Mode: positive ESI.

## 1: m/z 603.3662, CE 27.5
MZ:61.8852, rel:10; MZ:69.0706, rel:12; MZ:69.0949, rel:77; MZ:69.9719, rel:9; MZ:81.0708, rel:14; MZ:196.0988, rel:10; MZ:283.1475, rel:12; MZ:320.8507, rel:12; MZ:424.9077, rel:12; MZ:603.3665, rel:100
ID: Unknown.

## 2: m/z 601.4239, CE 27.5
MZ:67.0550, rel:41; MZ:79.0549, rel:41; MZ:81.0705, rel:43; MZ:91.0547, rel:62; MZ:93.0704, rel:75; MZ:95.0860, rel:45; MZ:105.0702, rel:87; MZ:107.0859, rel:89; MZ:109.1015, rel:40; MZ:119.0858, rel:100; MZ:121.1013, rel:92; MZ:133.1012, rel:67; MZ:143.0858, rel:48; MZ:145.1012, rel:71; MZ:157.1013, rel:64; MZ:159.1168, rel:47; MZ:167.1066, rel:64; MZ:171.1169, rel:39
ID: The ion is C40H57O4+. Likely class: Prenol lipids.
Assigned peaks: 171.1169 C13H15+; 167.1066 C10H15O2+; 159.1168 C12H15+; 157.1013 C12H13+; 145.1012 C11H13+; 143.0858 C11H11+; 133.1012 C10H13+; 121.1013 C9H13+; 119.0858 C9H11+; 109.1015 C8H13+; 107.0859 C8H11+; 105.0702 C8H9+; 95.0860 C7H11+; 93.0704 C7H9+; 91.0547 C7H7+; 81.0705 C6H9+; 79.0549 C6H7+; 67.0550 C5H7+

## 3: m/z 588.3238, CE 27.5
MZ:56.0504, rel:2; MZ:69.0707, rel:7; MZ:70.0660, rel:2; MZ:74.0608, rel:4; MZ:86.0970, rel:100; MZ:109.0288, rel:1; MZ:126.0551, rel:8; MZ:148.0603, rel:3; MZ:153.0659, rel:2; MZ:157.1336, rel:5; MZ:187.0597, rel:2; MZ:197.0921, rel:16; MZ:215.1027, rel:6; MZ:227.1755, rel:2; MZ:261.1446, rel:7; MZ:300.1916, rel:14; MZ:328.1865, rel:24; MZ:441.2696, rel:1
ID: Ion C26H46N5O10+, likely [M+H]+ of C26H45N5O10; structure open. Likely class: Carboxylic acids and derivatives.
Chance of each structure for C26H45N5O10 [M+H]+: CCC(C)C(NC(=O)C(C)NC(=O)C(NC(C)=O)C(C)O)C(=O)NC(C(=O)NC(CCC(=O)O)C(=O)O)C(C)CC (in silico), p=0.15; something else, p=0.85
Assigned peaks: 328.1865 C15H26N3O5+; 300.1916 C14H26N3O4+; 261.1446 C11H21N2O5+; 215.1027 C9H15N2O4+; 197.0921 C9H13N2O3+; 157.1336 C8H17N2O+; 126.0551 C6H8NO2+; 86.0970 C5H12N+; 69.0707 C5H9+

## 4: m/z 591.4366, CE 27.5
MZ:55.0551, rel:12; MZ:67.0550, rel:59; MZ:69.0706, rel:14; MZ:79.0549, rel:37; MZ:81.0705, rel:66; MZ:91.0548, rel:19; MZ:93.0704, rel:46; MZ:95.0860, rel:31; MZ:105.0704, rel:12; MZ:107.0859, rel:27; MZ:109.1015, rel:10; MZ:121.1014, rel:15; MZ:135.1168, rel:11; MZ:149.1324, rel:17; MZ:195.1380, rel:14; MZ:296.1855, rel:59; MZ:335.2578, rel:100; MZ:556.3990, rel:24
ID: Ion C34H59N2O6+, likely [M+NH4]+ of C34H55NO6; structure open.
Assigned peaks: 335.2578 C21H35O3+; 296.1855 C16H26NO4+; 195.1380 C12H19O2+; 149.1324 C11H17+; 135.1168 C10H15+; 121.1014 C9H13+; 109.1015 C8H13+; 107.0859 C8H11+; 105.0704 C8H9+; 95.0860 C7H11+; 93.0704 C7H9+; 91.0548 C7H7+; 81.0705 C6H9+; 79.0549 C6H7+; 69.0706 C5H9+; 67.0550 C5H7+; 55.0551 C4H7+

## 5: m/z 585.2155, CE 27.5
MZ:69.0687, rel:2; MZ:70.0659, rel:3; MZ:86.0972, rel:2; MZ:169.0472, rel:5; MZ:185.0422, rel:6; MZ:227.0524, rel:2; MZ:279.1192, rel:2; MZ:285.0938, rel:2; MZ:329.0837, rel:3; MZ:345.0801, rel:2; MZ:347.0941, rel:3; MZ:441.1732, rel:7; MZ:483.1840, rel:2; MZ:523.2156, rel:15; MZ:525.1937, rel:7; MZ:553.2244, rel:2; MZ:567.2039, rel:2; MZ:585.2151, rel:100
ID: Not annotated.

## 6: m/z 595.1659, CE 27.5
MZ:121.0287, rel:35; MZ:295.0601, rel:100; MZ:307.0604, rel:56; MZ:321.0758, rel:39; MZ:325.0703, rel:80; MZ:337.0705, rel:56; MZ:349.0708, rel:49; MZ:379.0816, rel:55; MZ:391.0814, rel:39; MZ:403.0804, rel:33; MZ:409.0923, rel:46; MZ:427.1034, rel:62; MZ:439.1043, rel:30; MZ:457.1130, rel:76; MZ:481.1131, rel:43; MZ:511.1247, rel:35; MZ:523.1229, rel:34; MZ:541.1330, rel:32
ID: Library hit: Vicenin 2; C27H30O15; [M+H]+; O=c1cc(-c2ccc(O)cc2)oc2c(C3OC(CO)C(O)C(O)C3O)c(O)c(C3OC(CO)C(O)C(O)C3O)c(O)c12. Compound class: Phenylpropanoids and polyketides > Flavonoids.
Assigned peaks: 511.1247 C26H23O11+; 481.1131 C25H21O10+; 457.1130 C23H21O10+; 427.1034 C22H19O9+; 337.0705 C19H13O6+; 321.0758 C19H13O5+; 307.0604 C18H11O5+; 295.0601 C17H11O5+; 121.0287 C7H5O2+

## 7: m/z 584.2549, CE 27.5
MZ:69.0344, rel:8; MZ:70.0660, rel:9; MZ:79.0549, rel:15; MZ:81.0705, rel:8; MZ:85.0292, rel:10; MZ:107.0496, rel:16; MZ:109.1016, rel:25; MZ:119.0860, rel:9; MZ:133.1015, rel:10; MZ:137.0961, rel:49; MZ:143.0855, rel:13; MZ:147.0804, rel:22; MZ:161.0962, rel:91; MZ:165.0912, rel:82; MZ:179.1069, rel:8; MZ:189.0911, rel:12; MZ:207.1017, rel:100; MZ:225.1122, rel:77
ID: The ion is C24H42NO15+.
Assigned peaks: 225.1122 C12H17O4+; 207.1017 C12H15O3+; 189.0911 C12H13O2+; 179.1069 C11H15O2+; 165.0912 C10H13O2+; 161.0962 C11H13O+; 147.0804 C10H11O+; 143.0855 C11H11+; 137.0961 C9H13O+; 133.1015 C10H13+; 119.0860 C9H11+; 109.1016 C8H13+; 107.0496 C7H7O+; 85.0292 C4H5O2+; 81.0705 C6H9+; 79.0549 C6H7+; 69.0344 C4H5O+

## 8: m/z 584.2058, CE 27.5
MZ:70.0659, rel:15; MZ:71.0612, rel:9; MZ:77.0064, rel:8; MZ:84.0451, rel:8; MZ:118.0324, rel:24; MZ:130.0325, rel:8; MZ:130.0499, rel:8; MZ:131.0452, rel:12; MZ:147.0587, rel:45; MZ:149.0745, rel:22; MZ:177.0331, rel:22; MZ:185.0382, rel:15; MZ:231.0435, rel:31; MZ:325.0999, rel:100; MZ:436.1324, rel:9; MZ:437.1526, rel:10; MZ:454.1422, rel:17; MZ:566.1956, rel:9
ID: Ion C21H38N5O10S2+, likely [M+H]+ of C21H37N5O10S2; structure open.
Chance of each structure for C21H37N5O10S2 [M+H]+: CC(C)(CO)C(O)C(=O)NCCC(=O)NCCSSCC(NC(=O)CCC(N)C(=O)O)C(=O)NCC(=O)O (in silico), p=0.23; something else, p=0.77
Assigned peaks: 566.1956 C21H36N5O9S2+; 454.1422 C15H28N5O7S2+; 231.0435 C8H11N2O4S+; 149.0745 C5H13N2OS+; 147.0587 C5H11N2OS+; 131.0452 C4H7N2O3+; 130.0499 C5H8NO3+; 130.0325 C5H8NOS+; 118.0324 C4H8NOS+; 84.0451 C4H6NO+; 77.0064 C2H5OS+; 71.0612 C3H7N2+; 70.0659 C4H8N+

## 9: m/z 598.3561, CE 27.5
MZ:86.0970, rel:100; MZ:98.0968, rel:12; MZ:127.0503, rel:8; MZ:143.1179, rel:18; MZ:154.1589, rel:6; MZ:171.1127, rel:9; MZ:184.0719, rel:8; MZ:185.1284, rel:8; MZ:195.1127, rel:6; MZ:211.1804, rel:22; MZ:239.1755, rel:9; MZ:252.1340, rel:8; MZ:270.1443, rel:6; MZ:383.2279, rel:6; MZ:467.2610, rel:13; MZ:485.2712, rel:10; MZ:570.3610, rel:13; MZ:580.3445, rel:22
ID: Ion C27H48N7O8+, likely [M+H]+ of C27H47N7O8; structure open. Likely class: Carboxylic acids and derivatives.
Assigned peaks: 570.3610 C26H48N7O7+; 467.2610 C21H35N6O6+; 252.1340 C12H18N3O3+; 239.1755 C13H23N2O2+; 211.1804 C12H23N2O+; 195.1127 C10H15N2O2+; 185.1284 C9H17N2O2+; 184.0719 C7H10N3O3+; 171.1127 C8H15N2O2+; 154.1589 C10H20N+; 143.1179 C7H15N2O+; 127.0503 C5H7N2O2+; 98.0968 C6H12N+; 86.0970 C5H12N+

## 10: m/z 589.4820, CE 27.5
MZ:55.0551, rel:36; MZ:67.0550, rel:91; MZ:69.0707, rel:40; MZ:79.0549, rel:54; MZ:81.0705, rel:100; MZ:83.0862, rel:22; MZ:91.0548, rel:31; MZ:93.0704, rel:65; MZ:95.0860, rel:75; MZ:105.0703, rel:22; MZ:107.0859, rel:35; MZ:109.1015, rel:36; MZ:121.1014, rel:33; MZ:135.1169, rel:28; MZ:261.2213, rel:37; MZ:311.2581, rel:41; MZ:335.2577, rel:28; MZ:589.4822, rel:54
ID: Ion formula probably C37H65O5+.
Assigned peaks: 589.4822 C37H65O5+ (precursor); 311.2581 C19H35O3+; 261.2213 C18H29O+; 135.1169 C10H15+; 121.1014 C9H13+; 109.1015 C8H13+; 107.0859 C8H11+; 105.0703 C8H9+; 95.0860 C7H11+; 93.0704 C7H9+; 91.0548 C7H7+; 83.0862 C6H11+; 81.0705 C6H9+; 79.0549 C6H7+; 69.0707 C5H9+; 67.0550 C5H7+; 55.0551 C4H7+

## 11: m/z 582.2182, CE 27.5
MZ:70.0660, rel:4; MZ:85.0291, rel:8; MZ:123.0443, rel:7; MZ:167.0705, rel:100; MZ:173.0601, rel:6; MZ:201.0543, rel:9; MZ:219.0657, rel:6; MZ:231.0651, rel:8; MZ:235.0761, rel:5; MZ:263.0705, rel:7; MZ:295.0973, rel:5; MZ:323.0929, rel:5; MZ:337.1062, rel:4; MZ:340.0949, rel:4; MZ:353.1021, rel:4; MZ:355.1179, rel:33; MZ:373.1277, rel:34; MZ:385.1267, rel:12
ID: Ion C27H36NO13+, likely [M+NH4]+ of C27H32O13; structure open.
Assigned peaks: 355.1179 C20H19O6+; 295.0973 C18H15O4+; 263.0705 C17H11O3+; 235.0761 C16H11O2+; 231.0651 C13H11O4+; 219.0657 C12H11O4+; 201.0543 C12H9O3+; 173.0601 C11H9O2+; 167.0705 C9H11O3+; 123.0443 C7H7O2+; 85.0291 C4H5O2+

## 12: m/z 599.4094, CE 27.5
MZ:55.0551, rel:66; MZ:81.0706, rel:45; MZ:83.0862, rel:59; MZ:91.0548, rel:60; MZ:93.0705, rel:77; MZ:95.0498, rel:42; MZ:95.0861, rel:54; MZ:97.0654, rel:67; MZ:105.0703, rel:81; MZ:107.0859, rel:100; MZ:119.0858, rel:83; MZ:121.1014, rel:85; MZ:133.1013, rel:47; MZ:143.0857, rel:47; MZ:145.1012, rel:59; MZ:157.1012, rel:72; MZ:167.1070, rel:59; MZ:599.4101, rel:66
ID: The ion is C40H55O4+. Likely class: Prenol lipids.
Assigned peaks: 599.4101 C40H55O4+ (precursor); 167.1070 C10H15O2+; 157.1012 C12H13+; 145.1012 C11H13+; 143.0857 C11H11+; 133.1013 C10H13+; 121.1014 C9H13+; 119.0858 C9H11+; 107.0859 C8H11+; 105.0703 C8H9+; 97.0654 C6H9O+; 95.0861 C7H11+; 95.0498 C6H7O+; 93.0705 C7H9+; 91.0548 C7H7+; 83.0862 C6H11+; 81.0706 C6H9+; 55.0551 C4H7+

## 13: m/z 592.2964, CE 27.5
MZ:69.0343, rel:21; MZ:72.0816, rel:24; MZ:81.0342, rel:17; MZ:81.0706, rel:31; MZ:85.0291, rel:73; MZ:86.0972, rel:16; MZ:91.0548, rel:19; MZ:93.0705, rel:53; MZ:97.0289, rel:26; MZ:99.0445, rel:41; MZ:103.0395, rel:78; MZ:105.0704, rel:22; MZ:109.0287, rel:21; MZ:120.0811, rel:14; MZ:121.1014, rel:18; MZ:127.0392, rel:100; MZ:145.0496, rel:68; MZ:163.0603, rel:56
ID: The ion is C27H46NO13+.
Assigned peaks: 163.0603 C6H11O5+; 145.0496 C6H9O4+; 127.0392 C6H7O3+; 121.1014 C9H13+; 109.0287 C6H5O2+; 105.0704 C8H9+; 103.0395 C4H7O3+; 99.0445 C5H7O2+; 97.0289 C5H5O2+; 93.0705 C7H9+; 91.0548 C7H7+; 85.0291 C4H5O2+; 81.0706 C6H9+; 81.0342 C5H5O+; 69.0343 C4H5O+

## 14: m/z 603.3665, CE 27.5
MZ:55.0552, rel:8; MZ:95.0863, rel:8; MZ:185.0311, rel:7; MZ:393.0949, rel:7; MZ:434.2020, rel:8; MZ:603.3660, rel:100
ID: No confident match or formula.

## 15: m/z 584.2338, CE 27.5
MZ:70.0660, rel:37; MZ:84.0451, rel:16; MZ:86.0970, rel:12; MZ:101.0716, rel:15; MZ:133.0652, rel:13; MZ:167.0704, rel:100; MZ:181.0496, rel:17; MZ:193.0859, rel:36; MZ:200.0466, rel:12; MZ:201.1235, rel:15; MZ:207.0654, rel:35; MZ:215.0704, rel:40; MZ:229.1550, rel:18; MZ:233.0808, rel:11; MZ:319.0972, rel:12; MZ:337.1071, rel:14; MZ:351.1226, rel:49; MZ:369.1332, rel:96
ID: The ion is C27H38NO13+.
Assigned peaks: 319.0972 C20H15O4+; 233.0808 C13H13O4+; 215.0704 C13H11O3+; 207.0654 C11H11O4+; 200.0466 C12H8O3+•; 193.0859 C11H13O3+; 181.0496 C9H9O4+; 167.0704 C9H11O3+; 133.0652 C9H9O+

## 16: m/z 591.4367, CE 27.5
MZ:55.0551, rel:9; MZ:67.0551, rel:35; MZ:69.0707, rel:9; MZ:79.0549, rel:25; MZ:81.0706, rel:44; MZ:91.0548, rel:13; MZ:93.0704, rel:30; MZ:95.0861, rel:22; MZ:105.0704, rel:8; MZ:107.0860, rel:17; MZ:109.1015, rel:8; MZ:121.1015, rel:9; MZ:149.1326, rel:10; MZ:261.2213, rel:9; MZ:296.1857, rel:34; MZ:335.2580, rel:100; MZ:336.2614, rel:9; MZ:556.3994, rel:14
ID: Ion C34H59N2O6+, likely [M+NH4]+ of C34H55NO6; structure open.
Assigned peaks: 556.3994 C34H54NO5+; 335.2580 C21H35O3+; 296.1857 C16H26NO4+; 261.2213 C18H29O+; 149.1326 C11H17+; 121.1015 C9H13+; 109.1015 C8H13+; 107.0860 C8H11+; 105.0704 C8H9+; 95.0861 C7H11+; 93.0704 C7H9+; 91.0548 C7H7+; 81.0706 C6H9+; 79.0549 C6H7+; 69.0707 C5H9+; 67.0551 C5H7+; 55.0551 C4H7+

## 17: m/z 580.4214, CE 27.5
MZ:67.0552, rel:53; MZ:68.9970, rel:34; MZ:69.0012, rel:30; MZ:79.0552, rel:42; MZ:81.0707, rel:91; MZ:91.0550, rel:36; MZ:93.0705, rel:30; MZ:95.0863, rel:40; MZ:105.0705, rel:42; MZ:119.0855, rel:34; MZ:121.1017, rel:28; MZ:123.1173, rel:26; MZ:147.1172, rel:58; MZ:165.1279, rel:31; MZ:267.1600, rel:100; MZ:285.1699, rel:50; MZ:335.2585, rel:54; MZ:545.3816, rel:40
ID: Ion C33H58NO7+, likely [M+NH4]+ of C33H54O7; structure open.
Assigned peaks: 335.2585 C21H35O3+; 285.1699 C15H25O5+; 267.1600 C15H23O4+; 165.1279 C11H17O+; 147.1172 C11H15+; 123.1173 C9H15+; 121.1017 C9H13+; 119.0855 C9H11+; 105.0705 C8H9+; 95.0863 C7H11+; 93.0705 C7H9+; 91.0550 C7H7+; 81.0707 C6H9+; 79.0552 C6H7+; 68.9970 C3HO2+; 67.0552 C5H7+

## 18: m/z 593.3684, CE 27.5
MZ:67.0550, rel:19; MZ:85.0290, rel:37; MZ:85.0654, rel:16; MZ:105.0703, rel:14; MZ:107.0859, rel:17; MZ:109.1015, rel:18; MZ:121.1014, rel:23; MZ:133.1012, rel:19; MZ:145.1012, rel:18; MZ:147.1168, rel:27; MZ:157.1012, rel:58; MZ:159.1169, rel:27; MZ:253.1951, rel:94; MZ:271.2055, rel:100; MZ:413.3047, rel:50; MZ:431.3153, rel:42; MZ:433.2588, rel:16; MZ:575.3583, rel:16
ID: The ion is C33H53O9+. Likely class: Steroids and steroid derivatives.
Assigned peaks: 575.3583 C33H51O8+; 433.2588 C25H37O6+; 431.3153 C27H43O4+; 413.3047 C27H41O3+; 271.2055 C19H27O+; 253.1951 C19H25+; 159.1169 C12H15+; 157.1012 C12H13+; 147.1168 C11H15+; 145.1012 C11H13+; 133.1012 C10H13+; 121.1014 C9H13+; 109.1015 C8H13+; 107.0859 C8H11+; 105.0703 C8H9+; 85.0654 C5H9O+; 85.0290 C4H5O2+; 67.0550 C5H7+

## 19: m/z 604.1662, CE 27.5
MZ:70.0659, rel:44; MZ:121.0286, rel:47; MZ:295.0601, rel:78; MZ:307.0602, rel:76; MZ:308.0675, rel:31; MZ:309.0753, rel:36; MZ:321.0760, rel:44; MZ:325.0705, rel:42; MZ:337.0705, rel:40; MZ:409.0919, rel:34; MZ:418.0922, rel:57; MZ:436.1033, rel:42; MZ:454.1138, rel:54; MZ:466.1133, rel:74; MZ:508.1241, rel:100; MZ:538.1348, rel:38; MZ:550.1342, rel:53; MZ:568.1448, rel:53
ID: Ion C28H30NO14+, likely [M+H]+ of C28H29NO14; structure open. Likely class: Flavonoids.
Assigned peaks: 568.1448 C28H26NO12+; 550.1342 C28H24NO11+; 538.1348 C27H24NO11+; 508.1241 C26H22NO10+; 466.1133 C24H20NO9+; 454.1138 C23H20NO9+; 436.1033 C23H18NO8+; 409.0919 C22H17O8+; 337.0705 C19H13O6+; 325.0705 C18H13O6+; 321.0760 C19H13O5+; 307.0602 C18H11O5+; 295.0601 C17H11O5+; 121.0286 C7H5O2+; 70.0659 C4H8N+

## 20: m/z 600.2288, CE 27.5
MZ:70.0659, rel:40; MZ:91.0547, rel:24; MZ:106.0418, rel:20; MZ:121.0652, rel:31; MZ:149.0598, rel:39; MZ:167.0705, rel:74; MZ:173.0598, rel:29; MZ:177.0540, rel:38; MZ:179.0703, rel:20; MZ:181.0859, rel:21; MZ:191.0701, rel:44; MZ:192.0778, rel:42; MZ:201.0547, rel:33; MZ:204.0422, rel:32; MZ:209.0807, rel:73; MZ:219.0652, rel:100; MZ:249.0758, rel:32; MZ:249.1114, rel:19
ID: The ion is C27H38NO14+.
Assigned peaks: 249.0758 C13H13O5+; 219.0652 C12H11O4+; 209.0807 C11H13O4+; 204.0422 C11H8O4+•; 201.0547 C12H9O3+; 192.0778 C11H12O3+•; 191.0701 C11H11O3+; 181.0859 C10H13O3+; 179.0703 C10H11O3+; 177.0540 C10H9O3+; 173.0598 C11H9O2+; 167.0705 C9H11O3+; 149.0598 C9H9O2+; 121.0652 C8H9O+; 106.0418 C7H6O+•; 91.0547 C7H7+

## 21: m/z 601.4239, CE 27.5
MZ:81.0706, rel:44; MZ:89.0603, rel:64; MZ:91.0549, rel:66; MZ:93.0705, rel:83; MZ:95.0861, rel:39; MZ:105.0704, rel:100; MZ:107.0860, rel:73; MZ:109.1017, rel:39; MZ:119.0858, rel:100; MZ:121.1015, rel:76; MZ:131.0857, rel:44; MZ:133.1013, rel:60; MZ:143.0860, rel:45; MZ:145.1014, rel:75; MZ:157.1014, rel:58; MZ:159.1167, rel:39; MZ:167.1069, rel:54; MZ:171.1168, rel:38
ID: The ion is C40H57O4+. Likely class: Prenol lipids.
Assigned peaks: 171.1168 C13H15+; 167.1069 C10H15O2+; 159.1167 C12H15+; 157.1014 C12H13+; 145.1014 C11H13+; 143.0860 C11H11+; 133.1013 C10H13+; 131.0857 C10H11+; 121.1015 C9H13+; 119.0858 C9H11+; 109.1017 C8H13+; 107.0860 C8H11+; 105.0704 C8H9+; 95.0861 C7H11+; 93.0705 C7H9+; 91.0549 C7H7+; 81.0706 C6H9+

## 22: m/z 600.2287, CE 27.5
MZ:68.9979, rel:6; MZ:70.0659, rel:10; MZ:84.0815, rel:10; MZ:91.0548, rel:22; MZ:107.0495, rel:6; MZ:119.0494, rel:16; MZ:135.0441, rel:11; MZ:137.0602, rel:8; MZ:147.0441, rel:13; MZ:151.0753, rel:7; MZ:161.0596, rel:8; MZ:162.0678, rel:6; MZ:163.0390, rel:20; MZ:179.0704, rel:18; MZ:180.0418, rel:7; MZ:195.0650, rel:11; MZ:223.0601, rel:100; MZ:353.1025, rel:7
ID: Ion C27H38NO14+, likely [M+NH4]+ of C27H34O14; structure open.
Assigned peaks: 223.0601 C11H11O5+; 195.0650 C10H11O4+; 179.0704 C10H11O3+; 163.0390 C9H7O3+; 161.0596 C10H9O2+; 151.0753 C9H11O2+; 147.0441 C9H7O2+; 137.0602 C8H9O2+; 135.0441 C8H7O2+; 119.0494 C8H7O+; 107.0495 C7H7O+; 91.0548 C7H7+; 68.9979 C3HO2+

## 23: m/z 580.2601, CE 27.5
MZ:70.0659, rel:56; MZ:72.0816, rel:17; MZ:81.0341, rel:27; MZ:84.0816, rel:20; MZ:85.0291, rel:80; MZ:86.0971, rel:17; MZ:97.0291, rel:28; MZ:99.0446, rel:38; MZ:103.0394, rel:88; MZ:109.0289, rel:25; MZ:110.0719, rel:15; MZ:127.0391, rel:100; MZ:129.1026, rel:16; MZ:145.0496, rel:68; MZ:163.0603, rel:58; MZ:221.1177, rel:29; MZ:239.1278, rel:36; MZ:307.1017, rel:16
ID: The ion is C25H42NO14+.
Assigned peaks: 239.1278 C13H19O4+; 221.1177 C13H17O3+; 163.0603 C6H11O5+; 145.0496 C6H9O4+; 127.0391 C6H7O3+; 109.0289 C6H5O2+; 103.0394 C4H7O3+; 99.0446 C5H7O2+; 97.0291 C5H5O2+; 85.0291 C4H5O2+; 81.0341 C5H5O+

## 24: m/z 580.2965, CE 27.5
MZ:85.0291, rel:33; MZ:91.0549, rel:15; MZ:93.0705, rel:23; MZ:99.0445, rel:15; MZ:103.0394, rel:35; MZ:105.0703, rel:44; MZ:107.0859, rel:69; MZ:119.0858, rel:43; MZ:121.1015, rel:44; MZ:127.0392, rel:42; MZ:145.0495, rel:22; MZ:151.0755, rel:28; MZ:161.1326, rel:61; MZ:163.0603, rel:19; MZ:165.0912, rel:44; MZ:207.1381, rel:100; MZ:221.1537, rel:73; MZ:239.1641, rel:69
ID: Ion formula probably C26H46NO13+.
Assigned peaks: 239.1641 C14H23O3+; 221.1537 C14H21O2+; 207.1381 C13H19O2+; 165.0912 C10H13O2+; 163.0603 C6H11O5+; 161.1326 C12H17+; 151.0755 C9H11O2+; 145.0495 C6H9O4+; 127.0392 C6H7O3+; 121.1015 C9H13+; 119.0858 C9H11+; 107.0859 C8H11+; 105.0703 C8H9+; 103.0394 C4H7O3+; 99.0445 C5H7O2+; 93.0705 C7H9+; 91.0549 C7H7+; 85.0291 C4H5O2+

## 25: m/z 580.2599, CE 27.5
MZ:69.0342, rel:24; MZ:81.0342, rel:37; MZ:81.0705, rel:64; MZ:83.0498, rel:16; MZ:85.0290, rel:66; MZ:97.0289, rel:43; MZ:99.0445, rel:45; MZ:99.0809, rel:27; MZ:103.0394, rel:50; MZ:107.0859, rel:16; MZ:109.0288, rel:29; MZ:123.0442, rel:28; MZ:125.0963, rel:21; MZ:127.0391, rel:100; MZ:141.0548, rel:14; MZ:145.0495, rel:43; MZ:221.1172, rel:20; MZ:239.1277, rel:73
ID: The ion is C25H42NO14+.
Assigned peaks: 239.1277 C13H19O4+; 221.1172 C13H17O3+; 145.0495 C6H9O4+; 141.0548 C7H9O3+; 127.0391 C6H7O3+; 125.0963 C8H13O+; 123.0442 C7H7O2+; 109.0288 C6H5O2+; 107.0859 C8H11+; 103.0394 C4H7O3+; 99.0809 C6H11O+; 99.0445 C5H7O2+; 97.0289 C5H5O2+; 85.0290 C4H5O2+; 83.0498 C5H7O+; 81.0705 C6H9+; 81.0342 C5H5O+; 69.0342 C4H5O+

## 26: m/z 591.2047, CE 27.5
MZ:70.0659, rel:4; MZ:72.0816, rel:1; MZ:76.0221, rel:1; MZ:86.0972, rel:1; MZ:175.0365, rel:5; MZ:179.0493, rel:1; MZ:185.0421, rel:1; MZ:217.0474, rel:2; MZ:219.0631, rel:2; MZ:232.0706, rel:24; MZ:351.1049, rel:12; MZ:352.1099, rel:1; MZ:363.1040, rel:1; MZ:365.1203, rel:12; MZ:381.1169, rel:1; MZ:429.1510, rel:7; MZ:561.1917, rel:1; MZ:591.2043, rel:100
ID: Not annotated.

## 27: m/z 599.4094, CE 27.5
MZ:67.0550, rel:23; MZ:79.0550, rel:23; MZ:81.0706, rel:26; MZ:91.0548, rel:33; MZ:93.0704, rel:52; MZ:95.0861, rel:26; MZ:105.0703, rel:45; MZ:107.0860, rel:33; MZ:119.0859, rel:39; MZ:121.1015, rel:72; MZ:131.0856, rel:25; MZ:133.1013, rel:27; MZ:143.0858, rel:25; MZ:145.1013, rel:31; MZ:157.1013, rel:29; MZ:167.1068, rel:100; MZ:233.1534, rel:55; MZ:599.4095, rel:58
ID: The ion is C40H55O4+. Likely class: Prenol lipids.
Assigned peaks: 599.4095 C40H55O4+ (precursor); 233.1534 C15H21O2+; 167.1068 C10H15O2+; 157.1013 C12H13+; 145.1013 C11H13+; 143.0858 C11H11+; 133.1013 C10H13+; 131.0856 C10H11+; 121.1015 C9H13+; 119.0859 C9H11+; 107.0860 C8H11+; 105.0703 C8H9+; 95.0861 C7H11+; 93.0704 C7H9+; 91.0548 C7H7+; 81.0706 C6H9+; 79.0550 C6H7+; 67.0550 C5H7+

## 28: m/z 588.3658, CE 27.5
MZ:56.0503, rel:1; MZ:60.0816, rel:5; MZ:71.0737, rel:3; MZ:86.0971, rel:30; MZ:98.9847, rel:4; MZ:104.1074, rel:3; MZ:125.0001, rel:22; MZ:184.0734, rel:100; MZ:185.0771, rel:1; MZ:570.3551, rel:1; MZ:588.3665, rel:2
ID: [M+H]+ of PC 22:3, C30H54NO8P.
Assigned peaks: 588.3665 C30H55NO8P+ (precursor); 184.0734 C5H15NO4P+; 125.0001 C2H6O4P+; 86.0971 C5H12N+; 60.0816 C3H10N+

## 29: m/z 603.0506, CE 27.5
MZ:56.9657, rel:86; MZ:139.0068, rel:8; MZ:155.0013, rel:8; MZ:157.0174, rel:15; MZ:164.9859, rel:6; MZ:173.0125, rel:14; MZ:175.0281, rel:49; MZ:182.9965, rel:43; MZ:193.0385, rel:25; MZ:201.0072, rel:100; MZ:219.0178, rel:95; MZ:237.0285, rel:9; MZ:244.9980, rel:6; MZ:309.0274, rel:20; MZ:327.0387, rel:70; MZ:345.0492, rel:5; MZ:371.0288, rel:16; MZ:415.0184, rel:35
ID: Unknown.
